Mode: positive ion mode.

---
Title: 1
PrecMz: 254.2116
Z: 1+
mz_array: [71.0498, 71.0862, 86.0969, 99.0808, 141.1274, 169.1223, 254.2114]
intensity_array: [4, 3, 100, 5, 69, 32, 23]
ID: Composition C15H28NO2+; not identified further. Eluted at 520 s.
Fragment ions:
254.2114 precursor
169.1223 C10H17O2+
141.1274 C9H17O+
99.0808 C6H11O+
86.0969 C5H12N+
71.0498 C4H7O+

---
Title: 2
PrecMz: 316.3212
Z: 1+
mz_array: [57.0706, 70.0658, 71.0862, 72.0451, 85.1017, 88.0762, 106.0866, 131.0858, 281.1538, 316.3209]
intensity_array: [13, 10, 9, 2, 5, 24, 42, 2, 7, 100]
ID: Composition C19H42NO2+; not identified further. Eluted at 520 s.
Fragment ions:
316.3209 precursor
85.1017 C6H13+
71.0862 C5H11+
57.0706 C4H9+

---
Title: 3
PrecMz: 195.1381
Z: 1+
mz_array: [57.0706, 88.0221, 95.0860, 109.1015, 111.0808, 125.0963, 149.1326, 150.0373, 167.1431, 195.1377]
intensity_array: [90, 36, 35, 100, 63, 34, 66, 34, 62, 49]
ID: Composition C12H19O2+; not identified further. Eluted at 520 s.
Fragment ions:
195.1377 precursor
167.1431 C11H19O+
149.1326 C11H17+
125.0963 C8H13O+
111.0808 C7H11O+
109.1015 C8H13+
95.0860 C7H11+
57.0706 C4H9+

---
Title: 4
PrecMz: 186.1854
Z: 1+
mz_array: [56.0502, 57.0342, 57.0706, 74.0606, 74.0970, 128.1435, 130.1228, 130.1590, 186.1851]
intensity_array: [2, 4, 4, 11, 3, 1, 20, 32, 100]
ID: Likely formula C11H23NO ([M+H]+, ion C11H24NO+). Class: Carboxylic acids and derivatives. Eluted at 521 s.
Structure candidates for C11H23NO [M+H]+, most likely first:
0.31 N,N-dibutylpropanamide, CCCCN(CCCC)C(=O)CC
0.69 other
Fragment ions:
186.1851 precursor
130.1590 C8H20N+
130.1228 C7H16NO+
74.0970 C4H12N+
74.0606 C3H8NO+
57.0706 C4H9+
57.0342 C3H5O+
56.0502 C3H6N+

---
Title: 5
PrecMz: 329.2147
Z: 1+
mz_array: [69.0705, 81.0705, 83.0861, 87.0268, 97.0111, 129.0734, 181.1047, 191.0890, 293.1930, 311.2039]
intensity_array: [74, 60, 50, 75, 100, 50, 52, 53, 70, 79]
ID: Tentative composition C18H33O3S+. Eluted at 521 s.
Fragment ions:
311.2039 C18H31O2S+
181.1047 C11H17S+
129.0734 C7H13S+
97.0111 C5H5S+
87.0268 C4H7S+
83.0861 C6H11+
81.0705 C6H9+
69.0705 C5H9+

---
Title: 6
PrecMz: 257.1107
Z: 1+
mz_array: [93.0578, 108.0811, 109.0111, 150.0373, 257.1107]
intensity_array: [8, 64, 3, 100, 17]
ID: Likely formula C15H16N2S ([M+H]+, ion C15H17N2S+). Eluted at 522 s.
Structure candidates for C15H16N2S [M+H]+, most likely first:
0.11 Cc1ccccc1NC(=S)N(C)c1ccccc1 (in silico)
0.06 1-methyl-3-(4-methylphenyl)-1-phenylthiourea, Cc1ccc(NC(=S)N(C)c2ccccc2)cc1
0.83 other
Fragment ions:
257.1107 precursor
150.0373 C8H8NS+
108.0811 C7H10N+

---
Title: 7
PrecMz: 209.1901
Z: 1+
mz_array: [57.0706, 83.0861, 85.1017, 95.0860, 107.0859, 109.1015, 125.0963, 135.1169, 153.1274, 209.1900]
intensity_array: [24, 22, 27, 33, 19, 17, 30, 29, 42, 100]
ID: Composition C14H25O+; not identified further. Eluted at 522 s.
Structure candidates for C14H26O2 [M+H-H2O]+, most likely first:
0.30 2,4,7,9-Tetramethyl-5-decyne-4,7-diol, CC(C)CC(C)(O)C#CC(C)(O)CC(C)C
0.70 other
Fragment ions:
209.1900 precursor
153.1274 C10H17O+
135.1169 C10H15+
125.0963 C8H13O+
109.1015 C8H13+
107.0859 C8H11+
95.0860 C7H11+
85.1017 C6H13+
83.0861 C6H11+
57.0706 C4H9+

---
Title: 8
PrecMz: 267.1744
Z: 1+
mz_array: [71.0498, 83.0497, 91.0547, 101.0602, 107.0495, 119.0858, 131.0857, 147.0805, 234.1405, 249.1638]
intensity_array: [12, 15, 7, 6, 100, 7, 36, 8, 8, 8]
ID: Composition C19H23O+; not identified further. Eluted at 524 s.
Fragment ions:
249.1638 C19H21+
147.0805 C10H11O+
131.0857 C10H11+
119.0858 C9H11+
107.0495 C7H7O+
91.0547 C7H7+
83.0497 C5H7O+
71.0498 C4H7O+

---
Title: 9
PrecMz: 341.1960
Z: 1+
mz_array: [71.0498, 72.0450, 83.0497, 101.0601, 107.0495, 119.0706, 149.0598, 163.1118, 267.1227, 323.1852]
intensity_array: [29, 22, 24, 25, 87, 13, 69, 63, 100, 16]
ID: Likely formula C18H28O6 ([M+H]+, ion C18H29O6+). Class: Benzene and substituted derivatives. Eluted at 524 s.
Structure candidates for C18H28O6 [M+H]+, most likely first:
0.21 CC(C)(C)c1cc(CCC(=O)OCC(CO)(CO)CO)ccc1O (in silico)
0.79 other
Fragment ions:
267.1227 C14H19O5+
163.1118 C11H15O+
149.0598 C9H9O2+
119.0706 C5H11O3+
107.0495 C7H7O+
101.0601 C5H9O2+
83.0497 C5H7O+
71.0498 C4H7O+

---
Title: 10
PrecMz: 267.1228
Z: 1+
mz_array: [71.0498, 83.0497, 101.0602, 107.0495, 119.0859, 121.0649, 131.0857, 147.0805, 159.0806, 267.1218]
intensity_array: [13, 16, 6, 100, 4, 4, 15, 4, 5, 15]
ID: Composition C14H19O5+; not identified further. Co-elutes with scan 9, which gives this ion as a fragment: possibly formed in the source. Eluted at 525 s.
Fragment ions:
267.1218 precursor
159.0806 C11H11O+
131.0857 C10H11+
119.0859 C9H11+
107.0495 C7H7O+
101.0602 C5H9O2+
83.0497 C5H7O+
71.0498 C4H7O+

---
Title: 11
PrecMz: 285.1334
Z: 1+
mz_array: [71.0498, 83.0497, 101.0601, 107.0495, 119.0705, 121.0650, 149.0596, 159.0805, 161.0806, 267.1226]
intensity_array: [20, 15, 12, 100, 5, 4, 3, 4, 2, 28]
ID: Likely formula C14H20O6 ([M+H]+, ion C14H21O6+). Class: Fatty Acyls. Eluted at 525 s.
Structure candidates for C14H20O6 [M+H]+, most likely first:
0.18 O=C(CCc1ccc(O)cc1)OCC(CO)(CO)CO (in silico)
0.82 other
Fragment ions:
267.1226 C14H19O5+
159.0805 C11H11O+
119.0705 C5H11O3+
107.0495 C7H7O+
101.0601 C5H9O2+
83.0497 C5H7O+
71.0498 C4H7O+

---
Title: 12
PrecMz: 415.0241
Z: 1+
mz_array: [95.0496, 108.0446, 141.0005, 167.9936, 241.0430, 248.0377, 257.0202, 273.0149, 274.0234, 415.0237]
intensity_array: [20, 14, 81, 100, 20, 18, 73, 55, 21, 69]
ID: Likely formula C19H14N2O3S3 ([M+H]+, ion C19H15N2O3S3+). Eluted at 526 s.
Fragment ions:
415.0237 precursor
274.0234 C13H10N2OS2+•
273.0149 C13H9N2OS2+
257.0202 C13H9N2S2+
248.0377 C12H10NO3S+
241.0430 C13H9N2OS+
167.9936 C7H6NS2+
141.0005 C6H5O2S+
108.0446 C6H6NO+
95.0496 C6H7O+

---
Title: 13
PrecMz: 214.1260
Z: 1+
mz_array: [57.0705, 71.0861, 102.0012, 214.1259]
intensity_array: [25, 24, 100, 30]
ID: [M+H]+ of C11H19NOS: Octhilinone, CCCCCCCCn1sccc1=O. Eluted at 527 s.
Structure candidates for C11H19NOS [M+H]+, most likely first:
0.97 Octhilinone, CCCCCCCCn1sccc1=O
0.03 other
Fragment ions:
214.1259 precursor
102.0012 C3H4NOS+
71.0861 C5H11+ (piece *CCCCC)
57.0705 C4H9+ (piece *CCCC)

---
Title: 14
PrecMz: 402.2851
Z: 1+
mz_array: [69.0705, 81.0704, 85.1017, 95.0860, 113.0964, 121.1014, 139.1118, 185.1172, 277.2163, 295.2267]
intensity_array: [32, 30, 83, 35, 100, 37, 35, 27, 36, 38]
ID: Composition C21H40NO6+; not identified further. Eluted at 527 s.
Fragment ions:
295.2267 C18H31O3+
277.2163 C18H29O2+
185.1172 C10H17O3+
139.1118 C9H15O+
121.1014 C9H13+
113.0964 C7H13O+
95.0860 C7H11+
85.1017 C6H13+
81.0704 C6H9+
69.0705 C5H9+

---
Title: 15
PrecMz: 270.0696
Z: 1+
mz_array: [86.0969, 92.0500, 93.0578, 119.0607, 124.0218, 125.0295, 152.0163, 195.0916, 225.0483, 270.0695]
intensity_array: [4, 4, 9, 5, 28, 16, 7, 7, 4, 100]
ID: Likely formula C14H11N3OS ([M+H]+, ion C14H12N3OS+). Eluted at 528 s.
Structure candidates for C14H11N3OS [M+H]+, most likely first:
0.16 3-anilino-4-phenyl-1,2,4-thiadiazol-5-one, O=c1snc(Nc2ccccc2)n1-c1ccccc1
0.84 other
Fragment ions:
270.0695 precursor
225.0483 C13H9N2S+
195.0916 C13H11N2+
152.0163 C7H6NOS+
125.0295 C6H7NS+•
124.0218 C6H6NS+
119.0607 C7H7N2+
93.0578 C6H7N+•
92.0500 C6H6N+

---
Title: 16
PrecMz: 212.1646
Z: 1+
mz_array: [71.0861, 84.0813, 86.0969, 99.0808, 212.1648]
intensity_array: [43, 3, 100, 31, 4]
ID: Composition C12H22NO2+; not identified further. Eluted at 529 s.
Fragment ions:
212.1648 precursor
99.0808 C6H11O+
86.0969 C5H12N+
71.0861 C5H11+

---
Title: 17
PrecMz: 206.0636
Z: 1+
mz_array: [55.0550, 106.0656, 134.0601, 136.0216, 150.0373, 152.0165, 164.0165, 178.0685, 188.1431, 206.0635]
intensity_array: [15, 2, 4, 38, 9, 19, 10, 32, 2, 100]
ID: Tentative composition C11H12NOS+. Eluted at 529 s.
Structure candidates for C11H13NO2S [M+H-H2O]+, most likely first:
0.12 CC(C)(O)Cn1c(=O)sc2ccccc21 (in silico)
0.88 other
Fragment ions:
206.0635 precursor
178.0685 C10H12NS+
164.0165 C8H6NOS+
152.0165 C7H6NOS+
150.0373 C8H8NS+
136.0216 C7H6NS+
134.0601 C8H8NO+
106.0656 C7H8N+
55.0550 C4H7+

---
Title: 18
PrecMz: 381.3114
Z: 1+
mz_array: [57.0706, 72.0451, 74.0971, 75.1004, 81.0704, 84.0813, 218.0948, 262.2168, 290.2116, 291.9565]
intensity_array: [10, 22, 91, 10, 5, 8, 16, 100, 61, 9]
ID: Composition C22H41N2O3+; not identified further. Eluted at 531 s.
Fragment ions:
262.2168 C17H28NO+
84.0813 C5H10N+
81.0704 C6H9+
74.0971 C4H12N+
72.0451 C3H6NO+
57.0706 C4H9+

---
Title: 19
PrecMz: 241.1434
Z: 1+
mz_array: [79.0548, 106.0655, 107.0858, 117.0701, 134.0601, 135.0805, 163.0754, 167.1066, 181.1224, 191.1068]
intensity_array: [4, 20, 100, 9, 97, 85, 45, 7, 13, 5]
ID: Likely formula C13H20O4 ([M+H]+, ion C13H21O4+). Eluted at 532 s.
Fragment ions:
191.1068 C12H15O2+
181.1224 C11H17O2+
167.1066 C10H15O2+
163.0754 C10H11O2+
135.0805 C9H11O+
117.0701 C9H9+
107.0858 C8H11+
79.0548 C6H7+

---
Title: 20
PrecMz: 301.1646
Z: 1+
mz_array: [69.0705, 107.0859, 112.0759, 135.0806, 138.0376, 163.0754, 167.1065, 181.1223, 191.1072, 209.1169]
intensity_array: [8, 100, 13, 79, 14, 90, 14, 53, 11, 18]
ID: Likely formula C15H24O6 ([M+H]+, ion C15H25O6+). Eluted at 532 s.
Fragment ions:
209.1169 C12H17O3+
191.1072 C12H15O2+
181.1223 C11H17O2+
167.1065 C10H15O2+
163.0754 C10H11O2+
135.0806 C9H11O+
107.0859 C8H11+
69.0705 C5H9+

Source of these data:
MS platform: Q Exactive HF
Preparation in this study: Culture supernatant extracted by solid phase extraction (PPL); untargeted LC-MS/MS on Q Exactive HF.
Material: culture supernatant
Extract: solid phase extraction (PPL)
Title: Iron Oxidizing Bacteria Exo-Metabolomics
